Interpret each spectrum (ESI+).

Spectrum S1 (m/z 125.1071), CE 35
56.0492 14 C3H6N+ (loss of C4H7N)
56.9862 12
82.0522 15
83.0601 33 C4H7N2+ (loss of C3H6)
107.0600 33
109.0755 15 C6H9N2+ (loss of CH4)
110.0832 16
125.1069 100 C7H13N2+ precursor
Annotation?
The ion is C7H13N2+. RT = 2.5 min

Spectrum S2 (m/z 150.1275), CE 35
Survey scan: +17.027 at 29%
57.0697 20 C4H9+ (loss of C6H7N)
58.9777 12
89.0651 11
94.0647 100 C6H8N+ (loss of C4H8)
96.1087 12
128.9571 12
135.1038 18 C9H13N+•
150.1274 100 C10H16N+ precursor
Best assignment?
The ion is C10H16N+. RT = 2.6 min

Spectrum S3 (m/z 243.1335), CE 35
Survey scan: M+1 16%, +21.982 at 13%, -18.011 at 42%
59.0601 14 C2H7N2+ (loss of C9H12O4)
61.0062 5
70.0649 12 C4H8N+ (loss of C7H11NO4)
82.0650 6 C5H8N+ (loss of C6H11NO4)
84.0805 11 C5H10N+ (loss of C6H9NO4)
96.8648 5
98.0597 5 C5H8NO+ (loss of C6H11NO3)
114.0545 14 C5H8NO2+ (loss of C6H11NO2)
126.0545 6 C6H8NO2+ (loss of C5H11NO2)
128.0702 100 C6H10NO2+ (loss of C5H9NO2)
211.1071 19 C10H15N2O3+ (loss of CH4O)
Best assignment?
C11H19N2O4+; most likely C11H18N2O4 as [M+H]+. No structure assigned. Likely class: Carboxylic acids and derivatives. RT = 2.5 min.
Possible structures for C11H18N2O4 [M+H]+ (probability): COC(=O)N1CCCC1C(=O)N1CCOCC1 (43%); none of these (57%)

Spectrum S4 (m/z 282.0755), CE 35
101.8573 8
134.0957 15
137.1691 8
188.0331 8 C10H6NO3+ (loss of C6H6O)
264.0648 100 C16H10NO3+ (loss of H2O)
282.0764 12 C16H12NO4+ precursor
Identity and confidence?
The ion is C16H12NO4+. RT = 2.6 min

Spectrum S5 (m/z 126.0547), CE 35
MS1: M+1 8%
53.0383 9 C4H5+ (loss of C2H3NO2)
54.0336 4 C3H4N+ (loss of C3H4O2)
55.0176 2 C3H3O+ (loss of C3H5NO)
55.0540 2 C4H7+ (loss of C2HNO2)
56.0492 6 C3H6N+ (loss of C3H2O2)
57.0333 2 C3H5O+ (loss of C3H3NO)
68.9968 2 C3HO2+ (loss of C3H7N)
70.0648 3 C4H8N+ (loss of C2O2)
71.0125 9 C3H3O2+ (loss of C3H5N)
80.0492 5 C5H6N+ (loss of CH2O2)
81.0332 7 C5H5O+ (loss of CH3NO)
84.9594 1
93.9977 1
98.0597 2 C5H8NO+ (loss of CO)
108.0438 3 C6H6NO+ (loss of H2O)
109.0280 4 C6H5O2+ (loss of NH3)
126.0546 100 C6H8NO2+ precursor
Which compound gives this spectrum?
The ion is C6H8NO2+. RT = 2.6 min

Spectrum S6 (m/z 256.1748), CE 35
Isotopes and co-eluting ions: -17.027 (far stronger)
89.0593 100 C4H9O2+ from *CCOCCO
112.9862 6
130.0861 6
133.0855 47 C6H13O3+ from *CCOCCOCCO
177.1112 8 C8H17O4+ from *CCOCCOCCOCCO
190.1392 6
238.0964 7
239.1482 49 C10H23O6+ (loss of NH3)
What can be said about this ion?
C10H22O6, seen as [M+NH4]+; assigned to pentaethylene glycol, OCCOCCOCCOCCOCCO. Likely class: Organooxygen compounds. RT = 2.5 min.
Possible structures for C10H22O6 [M+NH4]+ (probability): pentaethylene glycol, OCCOCCOCCOCCOCCO (90%); none of these (10%)

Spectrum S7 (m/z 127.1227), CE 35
56.0493 4 C3H6N+ (loss of C4H9N)
61.0708 5
81.0275 5
82.0649 7 C5H8N+ (loss of C2H7N)
84.0679 13
85.0757 100 C4H9N2+ (loss of C3H6)
127.1225 64 C7H15N2+ precursor
What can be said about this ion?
C7H15N2+; most likely C7H14N2 as [M+H]+. No structure assigned. RT = 2.6 min.
Possible structures for C7H14N2 [M+H]+ (probability): N,N'-Diisopropylcarbodiimide, CC(C)N=C=NC(C)C (21%); none of these (79%)

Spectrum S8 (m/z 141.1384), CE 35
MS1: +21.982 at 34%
55.0540 15 C4H7+ (loss of C4H10N2)
68.0493 11 C4H6N+ (loss of C4H11N)
71.0601 20 C3H7N2+ (loss of C5H10)
71.0947 9
112.0813 9
116.9716 13
123.0541 13
141.1381 100 C8H17N2+ precursor
What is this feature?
The ion is C8H17N2+. RT = 2.6 min.
Possible structures for C8H16N2 [M+H]+ (probability): 3,4,5,6-Tetrahydro-3,3,6,6-tetramethylpyridazine, CC1(C)CCC(C)(C)N=N1 (20%); 2-[(E)-pent-3-en-2-yl]imidazolidine, CC=CC(C)C1NCCN1 (4%); none of these (76%)

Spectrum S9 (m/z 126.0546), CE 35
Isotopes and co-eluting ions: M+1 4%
53.0383 8 C4H5+ (loss of C2H3NO2)
54.0336 4 C3H4N+ (loss of C3H4O2)
55.0176 1 C3H3O+ (loss of C3H5NO)
55.0540 3 C4H7+ (loss of C2HNO2)
56.0492 6 C3H6N+ (loss of C3H2O2)
57.0332 1 C3H5O+ (loss of C3H3NO)
68.9969 2 C3HO2+ (loss of C3H7N)
70.0648 3 C4H8N+ (loss of C2O2)
71.0125 8 C3H3O2+ (loss of C3H5N)
80.0491 4 C5H6N+ (loss of CH2O2)
81.0332 7 C5H5O+ (loss of CH3NO)
84.9593 2
98.0597 2 C5H8NO+ (loss of CO)
103.9593 1
106.1343 1
108.0439 4 C6H6NO+ (loss of H2O)
109.0282 2 C6H5O2+ (loss of NH3)
115.0925 1
126.0545 100 C6H8NO2+ precursor
What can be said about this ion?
C6H8NO2+; most likely C6H7NO2 as [M+H]+. No structure assigned. RT = 2.5 min.
Possible structures for C6H7NO2 [M+H]+ (probability): 2-methyl-4H-1,4-oxazepin-5-one, CC1=CNC(=O)C=CO1 (6%); Cc1occc(=O)c1N (in silico) (4%); Cc1c(N)occc1=O (in silico) (3%); none of these (87%)

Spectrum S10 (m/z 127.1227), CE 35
82.0649 9 C5H8N+ (loss of C2H7N)
84.0680 22
85.0757 100 C4H9N2+ (loss of C3H6)
127.1226 78 C7H15N2+ precursor
What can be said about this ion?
C7H15N2+; most likely C7H14N2 as [M+H]+. No structure assigned. RT = 2.5 min.
Possible structures for C7H14N2 [M+H]+ (probability): N,N'-Diisopropylcarbodiimide, CC(C)N=C=NC(C)C (21%); none of these (79%)

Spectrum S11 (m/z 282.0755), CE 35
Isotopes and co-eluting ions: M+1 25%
208.0752 11 C14H10NO+ (loss of C2H2O3)
264.0648 100 C16H10NO3+ (loss of H2O)
282.0753 15 C16H12NO4+ precursor
Best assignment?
C16H12NO4+; most likely C16H11NO4 as [M+H]+. No structure assigned. RT = 2.5 min

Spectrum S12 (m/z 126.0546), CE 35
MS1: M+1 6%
53.0383 11 C4H5+ (loss of C2H3NO2)
54.0336 4 C3H4N+ (loss of C3H4O2)
55.0176 3 C3H3O+ (loss of C3H5NO)
55.0540 3 C4H7+ (loss of C2HNO2)
56.0493 8 C3H6N+ (loss of C3H2O2)
57.0334 2 C3H5O+ (loss of C3H3NO)
68.9969 2 C3HO2+ (loss of C3H7N)
70.0648 3 C4H8N+ (loss of C2O2)
71.0125 10 C3H3O2+ (loss of C3H5N)
77.0802 1
80.0492 5 C5H6N+ (loss of CH2O2)
81.0332 7 C5H5O+ (loss of CH3NO)
84.9594 1
108.0440 4 C6H6NO+ (loss of H2O)
109.0277 3 C6H5O2+ (loss of NH3)
126.0546 100 C6H8NO2+ precursor
Which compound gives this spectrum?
The ion is C6H8NO2+. RT = 2.6 min

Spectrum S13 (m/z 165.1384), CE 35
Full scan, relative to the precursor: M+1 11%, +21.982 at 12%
57.0697 20 C4H9+ (loss of C6H8N2)
67.9746 6
90.8628 8
109.0756 81 C6H9N2+ (loss of C4H8)
118.0995 8
123.0911 10 C7H11N2+ (loss of C3H6)
150.1149 13 C9H14N2+•
165.1382 100 C10H17N2+ precursor
Which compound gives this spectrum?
C10H17N2+; most likely C10H16N2 as [M+H]+. No structure assigned. RT = 2.5 min

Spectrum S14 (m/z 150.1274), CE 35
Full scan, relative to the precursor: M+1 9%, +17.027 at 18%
53.0446 6
57.0697 8 C4H9+ (loss of C6H7N)
94.0648 100 C6H8N+ (loss of C4H8)
96.0440 7
106.9080 7
150.1273 57 C10H16N+ precursor
Which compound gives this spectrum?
The ion is C10H16N+. RT = 2.6 min

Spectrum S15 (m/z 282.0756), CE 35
56.0368 8
59.9039 8
63.0785 8
134.0957 14
188.0335 14 C10H6NO3+ (loss of C6H6O)
208.0753 13 C14H10NO+ (loss of C2H2O3)
238.8240 9
264.0648 100 C16H10NO3+ (loss of H2O)
282.0751 15 C16H12NO4+ precursor
Annotation?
C16H12NO4+; most likely C16H11NO4 as [M+H]+. No structure assigned. RT = 2.5 min

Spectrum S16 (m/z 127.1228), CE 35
55.0540 7 C4H7+ (loss of C3H8N2)
70.0647 6 C4H8N+ (loss of C3H7N)
82.0649 5 C5H8N+ (loss of C2H7N)
84.0678 13
85.0757 100 C4H9N2+ (loss of C3H6)
110.0961 5 C7H12N+ (loss of NH3)
127.1225 69 C7H15N2+ precursor
Identity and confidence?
C7H15N2+; most likely C7H14N2 as [M+H]+. No structure assigned. RT = 2.6 min.
Possible structures for C7H14N2 [M+H]+ (probability): 2-butyl-4,5-dihydro-1H-imidazole, CCCCC1=NCCN1 (52%); 4-butyl-2,3-dihydro-1H-imidazole, CCCCC1=CNCN1 (5%); none of these (43%)

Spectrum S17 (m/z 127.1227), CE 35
57.0194 4
82.0252 4
82.0646 6 C5H8N+ (loss of C2H7N)
84.0678 5
85.0757 100 C4H9N2+ (loss of C3H6)
97.0757 8 C5H9N2+ (loss of C2H6)
127.1225 44 C7H15N2+ precursor
Annotation?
C7H15N2+; most likely C7H14N2 as [M+H]+. No structure assigned. RT = 2.5 min.
Possible structures for C7H14N2 [M+H]+ (probability): N,N'-Diisopropylcarbodiimide, CC(C)N=C=NC(C)C (21%); none of these (79%)

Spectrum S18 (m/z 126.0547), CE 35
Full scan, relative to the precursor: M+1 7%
50.9830 1
53.0383 7 C4H5+ (loss of C2H3NO2)
54.0336 3 C3H4N+ (loss of C3H4O2)
55.0177 1 C3H3O+ (loss of C3H5NO)
55.0540 3 C4H7+ (loss of C2HNO2)
56.0492 5 C3H6N+ (loss of C3H2O2)
57.0333 3 C3H5O+ (loss of C3H3NO)
63.0601 1
68.9969 2 C3HO2+ (loss of C3H7N)
70.0649 3 C4H8N+ (loss of C2O2)
71.0125 6 C3H3O2+ (loss of C3H5N)
80.0492 2 C5H6N+ (loss of CH2O2)
81.0332 7 C5H5O+ (loss of CH3NO)
94.0625 1
98.0597 2 C5H8NO+ (loss of CO)
108.0440 3 C6H6NO+ (loss of H2O)
109.0281 2 C6H5O2+ (loss of NH3)
126.0546 100 C6H8NO2+ precursor
Identity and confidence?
C6H8NO2+; most likely C6H7NO2 as [M+H]+. No structure assigned. RT = 2.5 min.
Possible structures for C6H7NO2 [M+H]+ (probability): 2-methyl-4H-1,4-oxazepin-5-one, CC1=CNC(=O)C=CO1 (6%); Cc1occc(=O)c1N (in silico) (4%); Cc1c(N)occc1=O (in silico) (3%); none of these (87%)

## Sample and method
Sample origin: Homo sapiens
MS platform: Obitrap ID-X Tribrid
Material: tibial bone
Method: HILIC, positive ESI, metabolomics
Clinical group: deceased body donor
Time: 219 days post-mortem
Decomposition stage: Skeletonised
Project: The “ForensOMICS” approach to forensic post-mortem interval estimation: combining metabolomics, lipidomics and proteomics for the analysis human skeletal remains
